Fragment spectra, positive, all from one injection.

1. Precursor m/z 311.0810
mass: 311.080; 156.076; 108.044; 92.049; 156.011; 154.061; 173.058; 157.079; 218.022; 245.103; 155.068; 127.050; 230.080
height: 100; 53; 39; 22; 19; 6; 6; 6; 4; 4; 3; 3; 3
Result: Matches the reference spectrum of Sulfadimethoxine. Formula C12H14N4O4S, ion [M+H]+, structure COc1cc(NS(=O)(=O)c2ccc(N)cc2)nc(OC)n1. Ambiguous: Sulfadoxine (COc1ncnc(NS(=O)(=O)c2ccc(N)cc2)c1OC) fits too. Class: Benzenoids / Benzene and substituted derivatives. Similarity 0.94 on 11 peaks. Elutes at 5.6 min.
Peak formulas, by exact mass: 92.049 = C6H6N+ | 108.044 = C6H6NO+ | 127.050 = C5H7N2O2+ | 154.061 = C6H8N3O2+ | 156.011 = C6H6NO2S+ | 156.076 = C6H10N3O2+ | 173.058 = C9H7N3O+• | 218.022 = C6H8N3O4S+ | 245.103 = C12H13N4O2+ | 311.080 = C12H15N4O4S+ (precursor)

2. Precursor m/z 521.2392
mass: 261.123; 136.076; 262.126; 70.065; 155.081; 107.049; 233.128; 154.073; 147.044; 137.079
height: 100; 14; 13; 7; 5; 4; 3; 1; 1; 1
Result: Composition C28H33N4O6+; not identified further. Class: Carboxylic acids and derivatives. Estimated probability 1.00. Elutes at 1.9 min.
Peak formulas, by exact mass: 70.065 = C4H8N+ | 107.049 = C7H7O+ | 136.076 = C8H10NO+ | 155.081 = C7H11N2O2+ | 261.123 = C14H17N2O3+

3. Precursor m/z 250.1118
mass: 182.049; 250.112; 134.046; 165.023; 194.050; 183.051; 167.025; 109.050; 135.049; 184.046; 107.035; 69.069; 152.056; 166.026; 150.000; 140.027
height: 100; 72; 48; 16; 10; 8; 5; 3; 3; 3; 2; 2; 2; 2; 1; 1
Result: C11H16N5S+; most likely C11H15N5S as [M+H]+. No structure assigned. Class: Imidazopyrimidines. Estimated probability 0.98. Elutes at 6.7 min.
Peak formulas, by exact mass: 134.046 = C5H4N5+ | 165.023 = C6H5N4S+ | 182.049 = C6H8N5S+ | 194.050 = C7H8N5S+ | 250.112 = C11H16N5S+ (precursor)
Structure candidates for C11H15N5S [M+H]+, most likely first: 0.34 N-(3-methylbut-2-enyl)-2-methylsulfanyl-7H-purin-6-amine, CSc1nc(NCC=C(C)C)c2[nH]cnc2n1 | 0.66 not listed

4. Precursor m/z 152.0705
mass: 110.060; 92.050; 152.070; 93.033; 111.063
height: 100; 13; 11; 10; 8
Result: C8H10NO2+; most likely C8H9NO2 as [M+H]+. No structure assigned. Estimated probability 0.97. Elutes at 1.8 min.
Peak formulas, by exact mass: 92.050 = C6H6N+ | 93.033 = C6H5O+ | 110.060 = C6H8NO+ | 152.070 = C8H10NO2+ (precursor)
Structure candidates for C8H9NO2 [M+H]+, most likely first: 0.43 Acetaminophen, CC(=O)Nc1ccc(O)cc1 | 0.18 2-Acetamidophenol, CC(=O)Nc1ccccc1O | 0.39 not listed

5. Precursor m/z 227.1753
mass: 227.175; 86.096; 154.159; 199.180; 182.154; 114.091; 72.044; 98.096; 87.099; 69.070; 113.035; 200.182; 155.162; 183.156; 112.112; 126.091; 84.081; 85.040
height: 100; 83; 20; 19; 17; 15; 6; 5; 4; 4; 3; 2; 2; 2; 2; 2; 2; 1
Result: Composition C12H23N2O2+; not identified further. Class: Carboxylic acids and derivatives. Estimated probability 1.00. Elutes at 5.3 min.
Peak formulas, by exact mass: 69.070 = C5H9+ | 72.044 = C3H6NO+ | 86.096 = C5H12N+ | 98.096 = C6H12N+ | 114.091 = C6H12NO+ | 154.159 = C10H20N+ | 182.154 = C11H20NO+ | 199.180 = C11H23N2O+ | 227.175 = C12H23N2O2+ (precursor)

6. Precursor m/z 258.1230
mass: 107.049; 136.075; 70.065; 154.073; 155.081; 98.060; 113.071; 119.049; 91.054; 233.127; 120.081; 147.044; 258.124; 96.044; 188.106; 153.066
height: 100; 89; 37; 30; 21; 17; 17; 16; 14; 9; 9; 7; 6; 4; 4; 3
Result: Composition C14H16N3O2+; not identified further. Estimated probability 0.96. Elutes at 1.5 min.
Peak formulas, by exact mass: 70.065 = C4H8N+ | 91.054 = C7H7+ | 96.044 = C5H6NO+ | 98.060 = C5H8NO+ | 107.049 = C7H7O+ | 113.071 = C5H9N2O+ | 119.049 = C8H7O+ | 120.081 = C8H10N+ | 136.075 = C8H10NO+ | 147.044 = C9H7O2+ | 154.073 = C7H10N2O2+• | 155.081 = C7H11N2O2+ | 188.106 = C12H14NO+ | 258.124 = C14H16N3O2+ (precursor)

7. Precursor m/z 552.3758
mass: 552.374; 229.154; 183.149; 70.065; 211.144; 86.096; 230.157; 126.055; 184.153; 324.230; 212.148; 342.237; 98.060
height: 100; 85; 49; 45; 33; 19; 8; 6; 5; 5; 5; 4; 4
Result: C28H50N5O6+; most likely C28H49N5O6 as [M+H]+. No structure assigned. Class: Carboxylic acids and derivatives. Estimated probability 0.97. Elutes at 6.0 min.
Peak formulas, by exact mass: 70.065 = C4H8N+ | 86.096 = C5H12N+ | 98.060 = C5H8NO+ | 126.055 = C6H8NO2+ | 183.149 = C10H19N2O+ | 211.144 = C11H19N2O2+ | 229.154 = C11H21N2O3+ | 342.237 = C17H32N3O4+ | 552.374 = C28H50N5O6+ (precursor)
Structure candidates for C28H49N5O6 [M+H]+, most likely first: 0.33 CC(C)CC(N)C(=O)N1CCCC1C(=O)NC(CC(C)C)C(=O)N1CCCC1C(=O)NC(CC(C)C)C(=O)O | 0.10 CCC(C)C(N)C(=O)N1CCCC1C(=O)NC(C(=O)N1CCCC1C(=O)NC(C(=O)O)C(C)CC)C(C)CC (in silico) | 0.57 not listed

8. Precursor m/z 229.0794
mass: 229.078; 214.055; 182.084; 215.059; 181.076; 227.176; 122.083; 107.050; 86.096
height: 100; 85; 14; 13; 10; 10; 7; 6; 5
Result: C13H13N2S+; most likely C13H12N2S as [M+H]+. No structure assigned. Estimated probability 0.90. Elutes at 5.5 min.
Peak formulas, by exact mass: 181.076 = C12H9N2+ | 182.084 = C12H10N2+• | 214.055 = C12H10N2S+• | 229.078 = C13H13N2S+ (precursor)
Structure candidates for C13H12N2S [M+H]+, most likely first: 0.21 1-methylsulfanyl-9H-carbazol-2-amine, CSc1c(N)ccc2c1[nH]c1ccccc12 | 0.12 1-methyl-4-methylthio-beta-carboline, CSc1cnc(C)c2[nH]c3ccccc3c12 | 0.05 10-methyl-3-phenothiazinamine, CN1c2ccccc2Sc2cc(N)ccc21 | 0.62 not listed

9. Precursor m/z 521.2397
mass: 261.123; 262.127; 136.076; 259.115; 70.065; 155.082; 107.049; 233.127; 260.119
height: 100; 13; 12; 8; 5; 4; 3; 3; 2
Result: Composition C28H33N4O6+; not identified further. Class: Carboxylic acids and derivatives. Estimated probability 1.00. Elutes at 1.1 min.
Peak formulas, by exact mass: 70.065 = C4H8N+ | 136.076 = C8H10NO+ | 261.123 = C14H17N2O3+

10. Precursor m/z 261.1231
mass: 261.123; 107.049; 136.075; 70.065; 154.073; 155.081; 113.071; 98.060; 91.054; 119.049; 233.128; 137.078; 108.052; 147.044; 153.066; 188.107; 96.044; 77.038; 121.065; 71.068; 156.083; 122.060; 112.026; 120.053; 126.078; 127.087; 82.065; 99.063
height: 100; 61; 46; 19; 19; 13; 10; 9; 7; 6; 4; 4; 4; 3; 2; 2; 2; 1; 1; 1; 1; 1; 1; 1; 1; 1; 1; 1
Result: [M+H]+, C14H16N2O3, O=C1C(Cc2ccc(O)cc2)N=C(O)C2CCCN12, cyclo(tyrosyl-prolyl) [level 2]. Compound class: Carboxylic acids and derivatives. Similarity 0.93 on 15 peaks. Elutes at 1.8 min.
Peak formulas, by exact mass: 70.065 = C4H8N+ pyrrolinium (proline/pyrrolidine immonium) | 91.054 = C7H7+ benzyl/tropylium | 98.060 = C5H8NO+ | 107.049 = C7H7O+ hydroxybenzyl | 113.071 = C5H9N2O+ | 119.049 = C8H7O+ | 127.087 = C6H11N2O+ | 136.075 = C8H10NO+ tyrosine immonium | 147.044 = C9H7O2+ | 153.066 = C7H9N2O2+ (piece *C1N=C(O)C2CCCN2C1=O) | 154.073 = C7H10N2O2+• | 155.081 = C7H11N2O2+ (piece *C1N=C(O)C2CCCN2C1=O) | 188.107 = C12H14NO+ | 233.128 = C13H17N2O2+ | 261.123 = C14H17N2O3+ (precursor)

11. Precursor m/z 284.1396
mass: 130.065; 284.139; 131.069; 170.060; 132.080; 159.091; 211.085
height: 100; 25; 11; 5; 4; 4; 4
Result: Neutral formula C16H17N3O2 ([M+H]+); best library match cyclo(L-Trp-L-Pro), SMILES O=C1NC(Cc2c[nH]c3ccccc23)C(=O)N2CCCC12. (Organic acids and derivatives > Carboxylic acids and derivatives). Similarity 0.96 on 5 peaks. Elutes at 3.7 min.
Peak formulas, by exact mass: 130.065 = C9H8N+ indolylmethyl (quinolinium) | 132.080 = C9H10N+ (piece *Cc1c[nH]c2ccccc12) | 159.091 = C10H11N2+ tryptophan immonium | 170.060 = C11H8NO+ | 284.139 = C16H18N3O2+ (precursor)

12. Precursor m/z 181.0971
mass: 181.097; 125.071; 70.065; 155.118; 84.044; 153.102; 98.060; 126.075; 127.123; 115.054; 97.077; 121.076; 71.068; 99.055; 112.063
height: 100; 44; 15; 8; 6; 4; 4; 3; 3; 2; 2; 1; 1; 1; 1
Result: Composition C9H13N2O2+; not identified further. Estimated probability 0.99. Elutes at 2.7 min.
Peak formulas, by exact mass: 70.065 = C4H8N+ | 84.044 = C4H6NO+ | 98.060 = C5H8NO+ | 125.071 = C6H9N2O+ | 153.102 = C8H13N2O+ | 181.097 = C9H13N2O2+ (precursor)

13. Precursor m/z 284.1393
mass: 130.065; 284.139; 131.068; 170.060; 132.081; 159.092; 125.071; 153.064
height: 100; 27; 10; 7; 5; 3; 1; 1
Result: cyclo(L-Trp-L-Pro), C16H17N3O2, [M+H]+, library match (level 2). SMILES O=C1NC(Cc2c[nH]c3ccccc23)C(=O)N2CCCC12 No standard was run, so an isomer is possible. Class: Carboxylic acids and derivatives. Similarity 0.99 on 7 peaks. Elutes at 4.5 min.
Peak formulas, by exact mass: 125.071 = C6H9N2O+ | 130.065 = C9H8N+ indolylmethyl (quinolinium) | 132.081 = C9H10N+ (piece *Cc1c[nH]c2ccccc12) | 159.092 = C10H11N2+ tryptophan immonium | 170.060 = C11H8NO+ | 284.139 = C16H18N3O2+ (precursor)

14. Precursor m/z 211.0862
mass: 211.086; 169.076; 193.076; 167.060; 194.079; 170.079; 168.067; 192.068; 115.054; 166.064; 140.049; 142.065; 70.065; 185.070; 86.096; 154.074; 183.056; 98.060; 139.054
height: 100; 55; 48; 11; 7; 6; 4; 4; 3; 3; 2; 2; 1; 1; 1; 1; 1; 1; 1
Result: Putatively 1-acetyl beta carboline (C13H10N2O, [M+H]+): CC(=O)c1nccc2c1[nH]c1ccccc12. Class: Harmala alkaloids. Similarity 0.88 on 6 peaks. Elutes at 7.2 min.
Peak formulas, by exact mass: 166.064 = C12H8N+ | 167.060 = C11H7N2+ | 169.076 = C11H9N2+ | 185.070 = C11H9N2O+ | 193.076 = C13H9N2+ | 211.086 = C13H11N2O+ (precursor)

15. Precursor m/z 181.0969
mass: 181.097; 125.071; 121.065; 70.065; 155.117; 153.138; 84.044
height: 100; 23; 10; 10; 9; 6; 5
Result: Composition C9H13N2O2+; not identified further. May be an in-source fragment. Estimated probability 0.99. Elutes at 1.3 min.
Peak formulas, by exact mass: 70.065 = C4H8N+ | 84.044 = C4H6NO+ | 121.065 = C8H9O+ | 125.071 = C6H9N2O+ | 181.097 = C9H13N2O2+ (precursor)

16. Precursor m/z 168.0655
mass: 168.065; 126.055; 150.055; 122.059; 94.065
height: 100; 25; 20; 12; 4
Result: C8H10NO3+; most likely C8H9NO3 as [M+H]+. No structure assigned. Estimated probability 0.99. Elutes at 4.9 min.
Peak formulas, by exact mass: 94.065 = C6H8N+ | 122.059 = C7H8NO+ | 126.055 = C6H8NO2+ | 150.055 = C8H8NO2+ | 168.065 = C8H10NO3+ (precursor)

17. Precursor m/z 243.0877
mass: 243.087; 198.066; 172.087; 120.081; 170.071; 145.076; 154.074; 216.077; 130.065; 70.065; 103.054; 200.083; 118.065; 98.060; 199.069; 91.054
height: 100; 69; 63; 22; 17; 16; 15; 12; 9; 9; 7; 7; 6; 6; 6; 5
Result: C12H10N4O2, [M+H]+: lumichrome or an isomer (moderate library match). Cc1cc2nc3[nH]c(=O)[nH]c(=O)c3nc2cc1C. (Organoheterocyclic compounds / Pteridines and derivatives). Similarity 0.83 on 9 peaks. Elutes at 4.9 min.
Peak formulas, by exact mass: 103.054 = C8H7+ | 118.065 = C8H8N+ | 130.065 = C9H8N+ | 145.076 = C9H9N2+ | 170.071 = C10H8N3+ | 172.087 = C10H10N3+ | 198.066 = C11H8N3O+ | 216.077 = C11H10N3O2+ | 243.087 = C12H11N4O2+ (precursor)

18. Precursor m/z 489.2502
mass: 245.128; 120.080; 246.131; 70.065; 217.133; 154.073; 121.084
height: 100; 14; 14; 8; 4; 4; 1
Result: Composition C28H33N4O4+; not identified further. Class: Carboxylic acids and derivatives. Estimated probability 1.00. Elutes at 4.0 min.
Peak formulas, by exact mass: 70.065 = C4H8N+ | 120.080 = C8H10N+ | 217.133 = C13H17N2O+ | 245.128 = C14H17N2O2+

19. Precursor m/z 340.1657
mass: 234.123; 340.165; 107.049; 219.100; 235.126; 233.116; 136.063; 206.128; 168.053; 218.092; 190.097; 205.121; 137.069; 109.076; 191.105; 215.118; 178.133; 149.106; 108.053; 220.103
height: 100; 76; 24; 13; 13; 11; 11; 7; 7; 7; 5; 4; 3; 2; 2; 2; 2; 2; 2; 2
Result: C19H22N3O3+; most likely C19H21N3O3 as [M+H]+. No structure assigned. Estimated probability 0.81. Elutes at 5.5 min.
Peak formulas, by exact mass: 107.049 = C7H7O+ | 136.063 = C7H8N2O+• | 190.097 = C10H12N3O+ | 206.128 = C11H16N3O+ | 218.092 = C11H12N3O2+ | 219.100 = C11H13N3O2+• | 233.116 = C14H17O3+ | 234.123 = C12H16N3O2+ | 340.165 = C19H22N3O3+ (precursor)

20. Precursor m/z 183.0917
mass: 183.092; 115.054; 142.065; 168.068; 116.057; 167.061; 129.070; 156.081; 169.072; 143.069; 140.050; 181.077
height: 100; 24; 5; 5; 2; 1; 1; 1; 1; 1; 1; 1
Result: Best structure, with high confidence: Harman, Cc1nccc2c1[nH]c1ccccc12 (C12H10N2, [M+H]+). Class: Harmala alkaloids. Estimated probability 0.93. Elutes at 3.8 min.
Peak formulas, by exact mass: 115.054 = C9H7+ | 129.070 = C10H9+ | 142.065 = C10H8N+ | 167.061 = C11H7N2+ | 168.068 = C11H8N2+• | 183.092 = C12H11N2+ (precursor)
Structure candidates for C12H10N2 [M+H]+, most likely first: 0.93 Harman, Cc1nccc2c1[nH]c1ccccc12 | 0.07 not listed

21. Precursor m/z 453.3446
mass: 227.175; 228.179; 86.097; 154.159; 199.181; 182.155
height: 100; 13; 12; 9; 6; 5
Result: Composition C24H45N4O4+; not identified further. Class: Carboxylic acids and derivatives. Estimated probability 1.00. Elutes at 5.3 min.
Peak formulas, by exact mass: 86.097 = C5H12N+ | 154.159 = C10H20N+ | 199.181 = C11H23N2O+ | 227.175 = C12H23N2O2+

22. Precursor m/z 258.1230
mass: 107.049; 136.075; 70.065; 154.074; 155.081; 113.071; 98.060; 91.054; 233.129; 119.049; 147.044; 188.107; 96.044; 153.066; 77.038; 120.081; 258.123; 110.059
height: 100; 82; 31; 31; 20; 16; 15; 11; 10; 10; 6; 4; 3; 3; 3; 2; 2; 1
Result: Composition C14H16N3O2+; not identified further. Estimated probability 0.96. Elutes at 1.9 min.
Peak formulas, by exact mass: 70.065 = C4H8N+ | 91.054 = C7H7+ | 98.060 = C5H8NO+ | 107.049 = C7H7O+ | 113.071 = C5H9N2O+ | 119.049 = C8H7O+ | 136.075 = C8H10NO+ | 147.044 = C9H7O2+ | 154.074 = C7H10N2O2+• | 155.081 = C7H11N2O2+ | 188.107 = C12H14NO+ | 258.123 = C14H16N3O2+ (precursor)

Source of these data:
Sample origin: Burkholderia
MS platform: impact
Extract: ethyl acetate
Time: 24 h
Medium: LB
Strain: Burkholderia multivorans CF-2
Project: Burkholderia trimethoprim LB
MassIVE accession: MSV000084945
